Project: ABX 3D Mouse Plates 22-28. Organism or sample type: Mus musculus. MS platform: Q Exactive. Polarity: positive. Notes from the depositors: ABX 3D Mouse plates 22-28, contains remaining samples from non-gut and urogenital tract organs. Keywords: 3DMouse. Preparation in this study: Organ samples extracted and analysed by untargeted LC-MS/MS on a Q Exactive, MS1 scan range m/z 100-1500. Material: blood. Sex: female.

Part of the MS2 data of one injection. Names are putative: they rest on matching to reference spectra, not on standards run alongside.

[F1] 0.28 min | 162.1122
{"msms": [[162.1122, 100, "C7H16NO3+ (precursor)"], [103.0388, 30, "C4H7O3+"], [60.0811, 22, "C3H10N+"], [102.0912, 7, "C5H12NO+"], [85.0284, 7, "C4H5O2+"]]}
What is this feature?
Composition C7H16NO3+; not identified further. Confidence 1.00.

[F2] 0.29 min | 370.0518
{"msms": [[158.0435, 100, "C5H5N5Na+"], [120.9659, 58], [119.0101, 40, "C5H4NaO2+"], [136.0615, 19, "C5H6N5+ protonated adenine"], [234.9975, 19], [250.0928, 18], [370.0513, 15, "C10H14N5NaO7P+ (precursor)"], [97.0282, 7, "C5H5O2+"], [272.0749, 4]]}
Annotation?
Putatively adenosine 5'-monophosphate (C10H14N5O7P, [M+Na]+): Nc1ncnc2c1ncn2C1OC(COP(=O)(O)O)C(O)C1O Regioisomers cannot be ruled out by MS2.

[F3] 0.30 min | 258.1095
{"msms": [[104.1068, 100, "C5H14NO+"], [258.1090, 14, "C8H21NO6P+ (precursor)"], [124.9996, 10, "C2H6O4P+"], [184.0731, 8, "C5H15NO4P+"], [86.0964, 6, "C5H12N+"], [140.0679, 6], [60.0811, 3, "C3H10N+"]]}
What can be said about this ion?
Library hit: Glycero-3-phosphocholine; C8H21NO6P; [M]+; OCC(O)COP(=O)(O)OCC[N+](C)(C)C. Isomers are not excluded.

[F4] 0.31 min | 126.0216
{"msms": [[126.0217, 100, "C2H8NO3S+ (precursor)"], [108.0112, 64, "C2H6NO2S+"], [84.9597, 32], [109.0760, 6], [102.9700, 5], [81.0336, 3], [109.0281, 3], [84.0443, 3], [69.0337, 2], [84.0807, 2], [102.9478, 2], [108.9952, 2]]}
What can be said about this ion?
C2H7NO3S, seen as [M+H]+; assigned to Taurine, NCCS(=O)(=O)O. Confidence 0.95.
Chance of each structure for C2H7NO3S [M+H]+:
  Taurine, NCCS(=O)(=O)O: 0.95
  something else: 0.05

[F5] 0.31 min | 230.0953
{"msms": [[127.0322, 100, "C5H7N2S+"], [186.1056, 43, "C8H16N3S+"], [60.0811, 35, "C3H10N+ protonated trimethylamine"], [230.0951, 13, "C9H16N3O2S+ (precursor)"], [70.0652, 4], [69.0575, 4]]}
Annotation?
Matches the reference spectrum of Ergothioneine. Formula C9H15N3O2S, ion [M+H]+, structure C[N+](C)(C)C(Cc1c[nH]c(=S)[nH]1)C(=O)[O-]. Stereochemistry is not determined.

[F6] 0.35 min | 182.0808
{"msms": [[136.0754, 100, "C8H10NO+"], [123.0438, 39, "C7H7O2+"], [165.0543, 38, "C9H9O3+"], [119.0489, 23, "C8H7O+"], [147.0437, 21, "C9H7O2+"], [91.0541, 6, "C7H7+"], [137.0788, 4], [182.0807, 4, "C9H12NO3+ (precursor)"]]}
Identity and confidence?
[M+H]+, C9H11NO3, NC(Cc1ccc(O)cc1)C(=O)O, Tyrosine [level 2]

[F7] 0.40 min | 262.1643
{"msms": [[85.0284, 100, "C4H5O2+"], [262.1643, 67, "C12H24NO5+ (precursor)"], [145.0494, 22, "C6H9O4+"], [60.0812, 14, "C3H10N+"], [185.0804, 4, "C9H13O4+"], [59.0495, 3]]}
Which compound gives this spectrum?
[M+H]+ of CAR 5:0;O, C12H23NO5 (rule-based lipid annotation).

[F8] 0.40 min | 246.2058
{"msms": [[246.2056, 100, "C13H28NO3+ (precursor)"], [102.0910, 27, "C5H12NO+"], [146.1173, 27, "C7H16NO2+"], [106.0862, 16, "C4H12NO2+"], [62.0604, 9, "C2H8NO+"], [100.0756, 4, "C5H10NO+"], [73.0287, 4, "C3H5O2+"], [123.1167, 4, "C9H15+"], [86.0965, 3, "C5H12N+"], [208.8852, 3], [57.0704, 2, "C4H9+"], [106.0652, 2, "C7H8N+"]]}
Annotation?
Composition C13H28NO3+; not identified further. Confidence 1.00.

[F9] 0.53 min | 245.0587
{"msms": [[245.0588, 100, "C9H13N2O4S+ (precursor)"], [120.0441, 40, "C7H6NO+"], [164.0700, 22, "C9H10NO2+"], [163.0864, 10, "C9H11N2O+"], [137.0714, 8, "C7H9N2O+"], [160.0341, 5]]}
What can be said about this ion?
C9H13N2O4S+; most likely C9H12N2O4S as [M+H]+. No structure assigned. Confidence 0.90.
Chance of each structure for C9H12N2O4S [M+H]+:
  O=C(Cc1ccncc1)NCCS(=O)(=O)O (in silico): 0.06
  Cc1ccc(C(=O)NCCS(=O)(=O)O)cn1 (in silico): 0.05
  2-[(4-aminobenzoyl)amino]ethanesulfonic acid, Nc1ccc(C(=O)NCCS(=O)(=O)O)cc1: 0.03
  O=C(Cc1ccccn1)NCCS(=O)(=O)O (in silico): 0.03
  something else: 0.83

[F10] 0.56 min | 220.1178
{"msms": [[90.0549, 100, "C3H8NO2+"], [175.0864, 41], [220.1178, 35, "C9H18NO5+ (precursor)"], [202.1071, 31, "C9H16NO4+"], [184.0961, 24, "C9H14NO3+"], [84.9597, 17], [116.0340, 15, "C4H6NO3+ (*C(=O)NCCC(=O)O)"], [158.0599, 14], [124.0754, 13, "C7H10NO+"], [72.0448, 11, "C3H6NO+"], [85.0648, 8, "C5H9O+"], [98.0236, 8, "C4H4NO2+"], [103.0750, 8, "C5H11O2+ (*C(O)C(C)(C)CO)"], [142.0863, 8, "C7H12NO2+"], [130.0648, 8, "C9H8N+"], [95.0491, 3]]}
What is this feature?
C9H17NO5, seen as [M+H]+; assigned to pantothenic acid, CC(C)(CO)C(O)C(=O)NCCC(=O)O. Confidence 0.94.
Chance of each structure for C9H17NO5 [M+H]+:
  pantothenic acid, CC(C)(CO)C(O)C(=O)NCCC(=O)O: 0.94
  something else: 0.06

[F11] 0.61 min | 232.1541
{"msms": [[85.0284, 100, "C4H5O2+"], [232.1542, 32, "C11H22NO4+ (precursor)"], [173.0808, 19, "C8H13O4+"], [84.9596, 12], [60.0812, 9, "C3H10N+"], [158.9274, 7], [176.9376, 5], [204.9328, 5]]}
What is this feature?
Level 3: CAR 4:0 | C11H21NO4 | [M+H]+.

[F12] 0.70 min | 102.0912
{"msms": [[102.0913, 100, "C5H12NO+ (precursor)"], [57.0703, 59, "C4H9+"], [84.0808, 20, "C5H10N+"], [97.0076, 20], [84.9597, 13], [85.0648, 8, "C5H9O+"], [78.9972, 5], [73.0525, 5], [67.0545, 5, "C5H7+"], [57.0339, 3, "C3H5O+"], [71.9521, 2], [56.9652, 2], [60.9868, 2]]}
What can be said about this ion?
Composition C5H12NO+; not identified further. May be an in-source fragment. Confidence 1.00.
